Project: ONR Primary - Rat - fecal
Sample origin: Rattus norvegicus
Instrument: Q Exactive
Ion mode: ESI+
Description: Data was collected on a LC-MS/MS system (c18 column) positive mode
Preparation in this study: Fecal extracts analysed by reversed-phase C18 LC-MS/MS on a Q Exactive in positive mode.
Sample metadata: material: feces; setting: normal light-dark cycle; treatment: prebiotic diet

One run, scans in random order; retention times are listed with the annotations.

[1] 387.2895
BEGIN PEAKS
  (387.293,66.02%) = precursor
  (369.279,92.77%) = C25H37O2+ (loss of H2O)
  (337.253,34.86%)
  (199.149,29.52%) = C15H19+ (loss of C10H20O3)
  (173.133,39.33%) = C13H17+
  (165.092,36.77%)
  (161.133,39.89%) = C12H17+
  (159.117,100.00%) = C12H15+
  (147.117,35.08%) = C11H15+
  (145.101,35.69%) = C11H13+
  (135.117,30.35%) = C10H15+
  (133.101,44.63%) = C10H13+
  (119.086,27.37%) = C9H11+
  (115.075,29.10%)
  (109.101,35.03%) = C8H13+
  (105.070,42.87%) = C8H9+
  (95.086,38.40%) = C7H11+
  (81.070,36.55%) = C6H9+
END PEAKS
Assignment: Level 3: C25H38O3 | [M+H]+ | 9-acetyl-17-hydroxy-10,14-dimethyl-20-oxahexacyclo[11.9.0.0<2,10>.0<4,9>.0<14, 19>.0<19,21>]docosane or isomer | CC(=O)C12CCCCC1CC1C3CC4OC45CC(O)CCC5(C)C3CCC12C. RT = 374 s

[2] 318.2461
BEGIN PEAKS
  (318.246,14.51%) = precursor
  (300.235,61.18%) = C17H34NOS+ (loss of H2O)
  (272.211,3.22%)
  (271.247,3.61%)
  (270.243,60.11%) = C16H32NO2+ (loss of CH4S)
  (136.079,100.00%) = C5H14NOS+ (loss of C12H22O)
  (119.053,17.48%) = C5H11OS+ (loss of C12H25NO)
  (118.069,75.54%) = C5H12NS+
  (109.101,3.44%)
  (101.042,45.39%) = C5H9S+
  (95.086,7.62%) = C7H11+
  (90.037,31.62%) = C3H8NS+
  (71.086,7.01%) = C5H11+
  (71.050,18.37%) = C4H7O+
  (70.066,54.49%) = C4H8N+
  (61.011,3.44%)
  (60.045,9.47%) = C2H6NO+
  (57.070,10.59%) = C4H9+
END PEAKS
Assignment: Likely formula C17H35NO2S ([M+H]+, ion C17H36NO2S+). RT = 380 s.
Candidates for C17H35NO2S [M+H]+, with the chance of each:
N-(1-hydroxy-4-methylsulfanylbutan-2-yl)dodecanamide, CCCCCCCCCCCC(=O)NC(CO)CCSC, p=23%
other, p=77%

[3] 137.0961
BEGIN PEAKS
  (137.096,100.00%) = precursor
  (122.073,14.38%) = C8H10O+•
  (119.086,30.00%) = C9H11+ (loss of H2O)
  (109.102,24.12%) = C8H13+ (loss of CO)
  (109.065,7.40%) = C7H9O+ (loss of C2H4)
  (95.086,21.40%) = C7H11+ (loss of C2H2O)
  (91.055,4.27%) = C7H7+ (loss of C2H6O)
  (81.070,24.43%) = C6H9+ (loss of C3H4O)
  (81.066,4.18%)
  (67.055,26.29%) = C5H7+ (loss of C4H6O)
  (64.975,3.07%)
END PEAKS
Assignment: The ion is C9H13O+. RT = 369 s

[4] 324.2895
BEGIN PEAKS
  (324.292,6.86%) = precursor
  (307.263,4.28%) = C20H35O2+ (loss of NH3)
  (265.251,5.41%)
  (149.133,6.21%) = C11H17+ (loss of C9H21NO2)
  (135.117,11.69%) = C10H15+ (loss of C10H23NO2)
  (121.101,4.24%) = C9H13+
  (109.101,5.74%) = C8H13+
  (97.102,10.50%) = C7H13+
  (95.086,14.48%) = C7H11+
  (93.070,4.64%) = C7H9+
  (86.096,5.03%)
  (83.086,6.61%) = C6H11+
  (81.070,19.06%) = C6H9+
  (71.086,6.49%) = C5H11+
  (69.070,12.08%) = C5H9+
  (67.055,4.44%) = C5H7+
  (62.061,100.00%) = C2H8NO+
  (57.070,10.10%) = C4H9+
END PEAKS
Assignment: Fragments are those of a N-acylethanolamine. Mass fits NAE 18:2, C20H37NO2, as [M+H]+. RT = 419 s

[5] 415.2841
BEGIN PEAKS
  (415.283,100.00%) = precursor
  (217.123,7.71%) = C14H17O2+ (loss of C12H22O2)
  (203.107,67.43%) = C13H15O2+
  (165.091,50.00%) = C10H13O2+
  (149.133,9.75%) = C11H17+
  (147.117,12.60%) = C11H15+
  (135.081,6.40%) = C9H11O+
  (121.102,9.24%) = C9H13+
  (109.101,14.23%) = C8H13+
  (107.086,9.06%) = C8H11+
  (95.086,12.57%) = C7H11+
  (89.920,6.61%)
  (83.086,8.51%) = C6H11+
  (81.070,8.83%) = C6H9+
  (79.938,6.29%)
END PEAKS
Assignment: Best ion formula, uncertain: C26H39O4+. RT = 369 s

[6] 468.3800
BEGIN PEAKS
  (336.290,11.52%) = C21H38NO2+ (loss of C5H12N2O2)
  (308.295,10.27%) = C20H38NO+ (loss of C6H12N2O3)
  (70.066,100.00%) = C4H8N+
END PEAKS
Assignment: The ion is C26H50N3O4+. RT = 424 s

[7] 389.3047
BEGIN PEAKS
  (371.297,40.26%)
  (371.260,46.66%)
  (339.268,16.10%) = C24H35O+ (loss of CH6O2)
  (191.107,41.94%) = C12H15O2+ (loss of C13H26O)
  (177.091,100.00%) = C11H13O2+
  (175.148,15.19%) = C13H19+
  (163.076,53.52%) = C10H11O2+
  (161.132,43.14%) = C12H17+
  (149.133,15.37%) = C11H17+
  (149.060,25.98%) = C9H9O2+
  (147.117,24.30%) = C11H15+
  (137.060,94.78%) = C8H9O2+
  (135.117,33.11%) = C10H15+
  (121.065,26.00%) = C8H9O+
  (107.086,28.30%) = C8H11+
  (95.086,31.40%) = C7H11+
  (93.070,13.85%) = C7H9+
  (81.070,45.85%) = C6H9+
END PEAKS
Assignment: The ion is C25H41O3+. RT = 363 s

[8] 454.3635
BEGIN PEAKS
  (322.274,13.84%) = C20H36NO2+ (loss of C5H12N2O2)
  (294.279,13.45%) = C19H36NO+ (loss of C6H12N2O3)
  (70.065,100.00%) = C4H8N+
END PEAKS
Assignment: The ion is C25H48N3O4+. Likely class: Carboxylic acids and derivatives. RT = 404 s
